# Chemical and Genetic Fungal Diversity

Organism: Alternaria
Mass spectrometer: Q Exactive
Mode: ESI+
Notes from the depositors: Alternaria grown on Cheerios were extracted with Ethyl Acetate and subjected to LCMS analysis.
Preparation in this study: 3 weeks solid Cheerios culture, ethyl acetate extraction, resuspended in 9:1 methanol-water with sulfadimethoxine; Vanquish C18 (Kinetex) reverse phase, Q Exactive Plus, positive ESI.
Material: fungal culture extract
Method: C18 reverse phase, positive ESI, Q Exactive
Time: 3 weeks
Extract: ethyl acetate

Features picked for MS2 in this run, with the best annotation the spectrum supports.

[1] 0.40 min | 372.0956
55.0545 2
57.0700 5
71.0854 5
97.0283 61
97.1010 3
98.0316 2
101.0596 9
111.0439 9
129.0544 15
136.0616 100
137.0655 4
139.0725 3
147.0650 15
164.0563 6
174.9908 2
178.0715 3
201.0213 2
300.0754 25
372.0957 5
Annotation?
Likely formula C13H17N5O6S ([M+H]+, ion C13H18N5O6S+). Class: 5'-deoxyribonucleosides. Estimated probability 0.98.
Peak formulas, by exact mass: 57.0700 = C4H9+ | 71.0854 = C5H11+ | 97.0283 = C5H5O2+ | 101.0596 = C5H9O2+ | 111.0439 = C6H7O2+ | 129.0544 = C6H9O3+ | 136.0616 = C5H6N5+ | 147.0650 = C6H11O4+ | 164.0563 = C6H6N5O+ | 300.0754 = C10H14N5O4S+ (loss of C3H4O2) | 372.0957 = C13H18N5O6S+ precursor
Ranked candidates for C13H17N5O6S [M+H]+: Nc1ncnc2c1ncn2C1OC(CS(=O)CCC(=O)O)C(O)C1O (in silico): 12% | not listed: 88%

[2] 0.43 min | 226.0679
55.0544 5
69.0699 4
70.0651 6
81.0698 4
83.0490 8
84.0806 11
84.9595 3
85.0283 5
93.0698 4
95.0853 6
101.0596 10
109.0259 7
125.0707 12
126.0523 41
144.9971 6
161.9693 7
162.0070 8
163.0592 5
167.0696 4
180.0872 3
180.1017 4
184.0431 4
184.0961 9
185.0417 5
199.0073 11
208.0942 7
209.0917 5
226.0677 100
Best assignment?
The ion is C8H13NNaO5+. This ion alone may not settle the call. Estimated probability 0.90.
Peak formulas, by exact mass: 55.0544 = C4H7+ | 69.0699 = C5H9+ | 70.0651 = C4H8N+ | 81.0698 = C6H9+ | 83.0490 = C5H7O+ | 84.0806 = C5H10N+ | 85.0283 = C4H5O2+ | 93.0698 = C7H9+ | 95.0853 = C7H11+ | 101.0596 = C5H9O2+ | 109.0259 = C4H6NaO2+ | 126.0523 = C4H9NNaO2+ | 163.0592 = C6H11O5+ (loss of C2H2NNa) | 185.0417 = C6H10NaO5+ (loss of C2H3N) | 226.0677 = C8H13NNaO5+ precursor

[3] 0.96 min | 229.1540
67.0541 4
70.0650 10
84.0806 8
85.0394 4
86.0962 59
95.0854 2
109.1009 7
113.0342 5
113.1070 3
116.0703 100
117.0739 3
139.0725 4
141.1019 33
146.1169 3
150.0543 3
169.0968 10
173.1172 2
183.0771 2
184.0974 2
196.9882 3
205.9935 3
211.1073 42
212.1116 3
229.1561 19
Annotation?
Likely formula C11H20N2O3 ([M+H]+, ion C11H21N2O3+). Class: Carboxylic acids and derivatives. Estimated probability 0.94.
Peak formulas, by exact mass: 67.0541 = C5H7+ | 70.0650 = C4H8N+ | 84.0806 = C5H10N+ | 86.0962 = C5H12N+ | 109.1009 = C8H13+ | 113.0342 = C4H5N2O2+ | 116.0703 = C5H10NO2+ | 141.1019 = C7H13N2O+ (loss of C4H8O2) | 169.0968 = C8H13N2O2+ (loss of C3H8O) | 229.1561 = C11H21N2O3+ precursor
Ranked candidates for C11H20N2O3 [M+H]+: Leucylproline, CC(C)CC(N)C(=O)N1CCCC1C(=O)O: 30% | H-Ile-Pro-OH, CCC(C)C(N)C(=O)N1CCCC1C(=O)O: 15% | not listed: 55%

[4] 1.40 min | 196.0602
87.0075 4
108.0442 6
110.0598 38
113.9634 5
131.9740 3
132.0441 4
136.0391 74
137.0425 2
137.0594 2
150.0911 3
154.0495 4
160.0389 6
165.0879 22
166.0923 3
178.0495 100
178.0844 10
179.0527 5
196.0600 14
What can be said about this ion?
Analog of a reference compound (CC(CO)Nc1c(O)cccc1C(=O)O); mass difference -16.0313, -CH4. Ion C9H10NO4+, neutral C9H9NO4. Treat the relationship as a lead only.
Peak formulas, by exact mass: 108.0442 = C6H6NO+ (loss of C3H4O3) | 110.0598 = C6H8NO+ (loss of C3H2O3) | 132.0441 = C8H6NO+ (loss of CH2O2 + H2O) | 136.0391 = C7H6NO2+ (loss of C2H4O2) | 154.0495 = C7H8NO3+ (loss of C2H2O) | 160.0389 = C9H6NO2+ (loss of 2 H2O) | 178.0495 = C9H8NO3+ (loss of H2O) | 196.0600 = C9H10NO4+ precursor

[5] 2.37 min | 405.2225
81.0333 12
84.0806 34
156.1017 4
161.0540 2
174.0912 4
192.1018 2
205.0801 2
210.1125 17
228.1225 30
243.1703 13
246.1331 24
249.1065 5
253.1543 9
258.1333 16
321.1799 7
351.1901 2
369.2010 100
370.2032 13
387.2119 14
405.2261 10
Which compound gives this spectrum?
Likely formula C18H32N2O8 ([M+H]+, ion C18H33N2O8+). Class: Carboxylic acids and derivatives. Estimated probability 0.86.
Peak formulas, by exact mass: 81.0333 = C5H5O+ | 84.0806 = C5H10N+ | 174.0912 = C11H12NO+ | 210.1125 = C11H16NO3+ | 228.1225 = C11H18NO4+ | 243.1703 = C12H23N2O3+ | 246.1331 = C11H20NO5+ | 253.1543 = C13H21N2O3+ | 258.1333 = C12H20NO5+ | 321.1799 = C17H25N2O4+ (loss of CH8O4) | 369.2010 = C18H29N2O6+ (loss of 2 H2O) | 387.2119 = C18H31N2O7+ (loss of H2O) | 405.2261 = C18H33N2O8+ precursor

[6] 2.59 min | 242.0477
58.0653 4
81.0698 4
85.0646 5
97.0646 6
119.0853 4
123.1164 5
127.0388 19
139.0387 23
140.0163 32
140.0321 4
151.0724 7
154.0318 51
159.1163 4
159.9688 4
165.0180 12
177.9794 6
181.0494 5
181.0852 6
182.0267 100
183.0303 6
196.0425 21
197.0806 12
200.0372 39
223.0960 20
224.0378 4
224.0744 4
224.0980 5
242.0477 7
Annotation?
Likely formula C10H11NO4S ([M+H]+, ion C10H12NO4S+). Estimated probability 0.96.
Peak formulas, by exact mass: 58.0653 = C3H8N+ | 81.0698 = C6H9+ | 85.0646 = C5H9O+ | 97.0646 = C6H9O+ | 127.0388 = C6H7O3+ | 139.0387 = C7H7O3+ | 140.0163 = C6H6NOS+ | 154.0318 = C7H8NOS+ (loss of C3H4O3) | 159.9688 = C4H2NO4S+ (loss of C6H10) | 165.0180 = C8H5O4+ (loss of C2H7NS) | 181.0494 = C9H9O4+ (loss of CH3NS) | 182.0267 = C8H8NO2S+ (loss of C2H4O2) | 196.0425 = C9H10NO2S+ (loss of CH2O2) | 200.0372 = C8H10NO3S+ (loss of C2H2O) | 242.0477 = C10H12NO4S+ precursor
Ranked candidates for C10H11NO4S [M+H]+: 2-(5-acetamido-2-hydroxyphenyl)sulfanylacetic acid, CC(=O)Nc1ccc(O)c(SCC(=O)O)c1: 15% | CC(=O)Nc1cc(SCC(=O)O)ccc1O (in silico): 9% | not listed: 76%

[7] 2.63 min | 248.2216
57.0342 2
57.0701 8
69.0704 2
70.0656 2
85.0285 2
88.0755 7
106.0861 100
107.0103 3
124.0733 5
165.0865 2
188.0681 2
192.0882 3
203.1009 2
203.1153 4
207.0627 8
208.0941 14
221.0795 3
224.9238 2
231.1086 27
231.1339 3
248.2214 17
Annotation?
The ion is C13H30NO3+. This ion alone may not settle the call. Estimated probability 0.91.
Peak formulas, by exact mass: 57.0701 = C4H9+ | 88.0755 = C4H10NO+ | 106.0861 = C4H12NO2+ | 248.2214 = C13H30NO3+ precursor

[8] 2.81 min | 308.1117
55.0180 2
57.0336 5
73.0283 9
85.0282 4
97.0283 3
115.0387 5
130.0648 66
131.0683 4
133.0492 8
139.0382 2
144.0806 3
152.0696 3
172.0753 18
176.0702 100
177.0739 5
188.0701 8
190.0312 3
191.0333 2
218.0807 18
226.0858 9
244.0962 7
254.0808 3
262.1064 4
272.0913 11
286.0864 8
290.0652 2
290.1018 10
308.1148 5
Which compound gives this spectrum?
Likely formula C15H17NO6 ([M+H]+, ion C15H18NO6+). Class: Nucleoside and nucleotide analogues. Estimated probability 0.99.
Peak formulas, by exact mass: 57.0336 = C3H5O+ | 73.0283 = C3H5O2+ | 85.0282 = C4H5O2+ | 115.0387 = C5H7O3+ | 130.0648 = C9H8N+ | 133.0492 = C5H9O4+ | 172.0753 = C11H10NO+ | 176.0702 = C10H10NO2+ | 188.0701 = C11H10NO2+ | 218.0807 = C12H12NO3+ (loss of C3H6O3) | 226.0858 = C14H12NO2+ (loss of CH6O4) | 244.0962 = C14H14NO3+ (loss of CH2O2 + H2O) | 272.0913 = C15H14NO4+ (loss of 2 H2O) | 290.1018 = C15H16NO5+ (loss of H2O) | 308.1148 = C15H18NO6+ precursor

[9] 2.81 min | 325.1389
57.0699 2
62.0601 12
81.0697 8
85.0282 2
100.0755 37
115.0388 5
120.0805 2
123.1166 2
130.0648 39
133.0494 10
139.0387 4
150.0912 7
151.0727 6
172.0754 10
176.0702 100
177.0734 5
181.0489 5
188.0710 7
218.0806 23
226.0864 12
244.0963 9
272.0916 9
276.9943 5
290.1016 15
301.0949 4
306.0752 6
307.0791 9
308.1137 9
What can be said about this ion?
Likely formula C15H17NO6 ([M+NH4]+, ion C15H21N2O6+). Estimated probability 0.96.
Peak formulas, by exact mass: 62.0601 = C2H8NO+ | 81.0697 = C6H9+ | 100.0755 = C5H10NO+ | 115.0388 = C5H7O3+ | 130.0648 = C9H8N+ | 133.0494 = C5H9O4+ | 150.0912 = C9H12NO+ | 172.0754 = C11H10NO+ | 176.0702 = C10H10NO2+ | 181.0489 = C9H9O4+ | 188.0710 = C11H10NO2+ | 218.0806 = C12H12NO3+ | 226.0864 = C14H12NO2+ (loss of CH9NO4) | 244.0963 = C14H14NO3+ (loss of CH7NO3) | 272.0916 = C15H14NO4+ (loss of 2 H2O + NH3) | 290.1016 = C15H16NO5+ (loss of H2O + NH3)
Ranked candidates for C15H17NO6 [M+NH4]+: O=C(O)Cc1cn(C2OC(CO)C(O)C2O)c2ccccc12 (in silico): 11% | O=C(O)Cc1cn(C2OCC(O)C(O)C2O)c2ccccc12 (in silico): 4% | not listed: 85%

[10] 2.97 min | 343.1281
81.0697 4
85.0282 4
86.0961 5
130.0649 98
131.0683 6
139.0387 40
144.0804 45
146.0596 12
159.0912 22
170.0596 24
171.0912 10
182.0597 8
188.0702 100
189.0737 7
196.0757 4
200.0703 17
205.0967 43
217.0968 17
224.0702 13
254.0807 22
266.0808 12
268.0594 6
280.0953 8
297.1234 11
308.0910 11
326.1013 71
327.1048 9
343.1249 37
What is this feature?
The ion is C18H19N2O5+. Estimated probability 1.00.
Peak formulas, by exact mass: 81.0697 = C6H9+ | 85.0282 = C4H5O2+ | 86.0961 = C5H12N+ | 130.0649 = C9H8N+ | 139.0387 = C7H7O3+ | 144.0804 = C10H10N+ | 146.0596 = C9H8NO+ | 159.0912 = C10H11N2+ | 170.0596 = C11H8NO+ | 171.0912 = C11H11N2+ | 182.0597 = C12H8NO+ | 188.0702 = C11H10NO2+ | 196.0757 = C13H10NO+ | 200.0703 = C12H10NO2+ | 205.0967 = C11H13N2O2+ | 217.0968 = C12H13N2O2+ | 224.0702 = C14H10NO2+ | 254.0807 = C15H12NO3+ (loss of C3H7NO2) | 266.0808 = C16H12NO3+ (loss of C2H7NO2) | 268.0594 = C15H10NO4+ (loss of C3H9NO) | 280.0953 = C17H14NO3+ (loss of CH5NO2) | 297.1234 = C17H17N2O3+ (loss of CH2O2) | 308.0910 = C18H14NO4+ (loss of H2O + NH3) | 326.1013 = C18H16NO5+ (loss of NH3) | 343.1249 = C18H19N2O5+ precursor

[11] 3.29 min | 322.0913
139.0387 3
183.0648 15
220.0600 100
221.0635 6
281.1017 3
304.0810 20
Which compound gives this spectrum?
The ion is C15H16NO7+. Estimated probability 0.97.
Peak formulas, by exact mass: 183.0648 = C9H11O4+ | 220.0600 = C11H10NO4+ | 304.0810 = C15H14NO6+ (loss of H2O)

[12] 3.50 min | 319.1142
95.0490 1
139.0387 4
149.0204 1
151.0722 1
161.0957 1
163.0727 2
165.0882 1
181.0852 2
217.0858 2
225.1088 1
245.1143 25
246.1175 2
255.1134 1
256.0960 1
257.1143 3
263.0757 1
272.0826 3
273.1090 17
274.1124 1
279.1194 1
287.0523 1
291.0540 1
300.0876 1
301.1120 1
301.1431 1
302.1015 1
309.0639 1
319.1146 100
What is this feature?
Likely formula C15H20O6 ([M+Na]+, ion C15H20NaO6+). Estimated probability 0.94.
Peak formulas, by exact mass: 139.0387 = C7H7O3+ | 151.0722 = C7H12NaO2+ | 163.0727 = C8H12NaO2+ | 181.0852 = C10H13O3+ | 217.0858 = C13H13O3+ | 245.1143 = C13H18NaO3+ (loss of C2H2O3) | 257.1143 = C14H18NaO3+ (loss of CH2O3) | 273.1090 = C14H18NaO4+ (loss of CH2O2) | 319.1146 = C15H20NaO6+ precursor
